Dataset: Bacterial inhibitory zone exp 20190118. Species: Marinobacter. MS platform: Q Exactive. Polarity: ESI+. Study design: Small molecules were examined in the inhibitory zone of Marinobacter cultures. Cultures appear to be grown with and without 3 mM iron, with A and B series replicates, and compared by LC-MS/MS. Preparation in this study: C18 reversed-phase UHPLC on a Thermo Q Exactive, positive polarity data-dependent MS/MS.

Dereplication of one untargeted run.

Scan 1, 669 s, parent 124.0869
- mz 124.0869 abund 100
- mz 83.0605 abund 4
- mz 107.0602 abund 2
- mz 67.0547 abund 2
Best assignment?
Composition C6H10N3+; not identified further. Estimated probability 1.00.
Peak assignments: m/z 67.0547 C5H7+; m/z 83.0605 C4H7N2+; m/z 107.0602 C6H7N2+; m/z 124.0869 C6H10N3+ (precursor)

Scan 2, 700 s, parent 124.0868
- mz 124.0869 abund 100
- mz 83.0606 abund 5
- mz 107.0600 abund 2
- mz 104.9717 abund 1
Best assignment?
Composition C6H10N3+; not identified further. Estimated probability 1.00.
Peak assignments: m/z 83.0606 C4H7N2+; m/z 107.0600 C6H7N2+; m/z 124.0869 C6H10N3+ (precursor)

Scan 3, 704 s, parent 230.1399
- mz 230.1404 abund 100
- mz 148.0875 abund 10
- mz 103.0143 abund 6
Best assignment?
Composition C12H16N5+; not identified further. This ion alone may not settle the call. Estimated probability 0.97.
Peak assignments: m/z 148.0875 C8H10N3+; m/z 230.1404 C12H16N5+ (precursor)

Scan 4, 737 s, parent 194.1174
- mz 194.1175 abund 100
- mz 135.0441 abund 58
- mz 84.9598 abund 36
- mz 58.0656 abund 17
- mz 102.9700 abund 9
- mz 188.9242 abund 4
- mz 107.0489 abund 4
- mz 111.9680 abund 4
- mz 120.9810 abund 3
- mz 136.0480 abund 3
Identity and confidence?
Composition C11H16NO2+; not identified further. Estimated probability 1.00.
Peak assignments: m/z 58.0656 C3H8N+; m/z 107.0489 C7H7O+; m/z 135.0441 C8H7O2+; m/z 194.1175 C11H16NO2+ (precursor)
Candidates for C11H16NO2 [M]+, with the chance of each: (4-carboxyphenyl)methyl-trimethylazanium, C[N+](C)(C)Cc1ccc(C(=O)O)cc1, p=32%; (3-carboxyphenyl)methyl-trimethylazanium, C[N+](C)(C)Cc1cccc(C(=O)O)c1, p=5%; other, p=63%
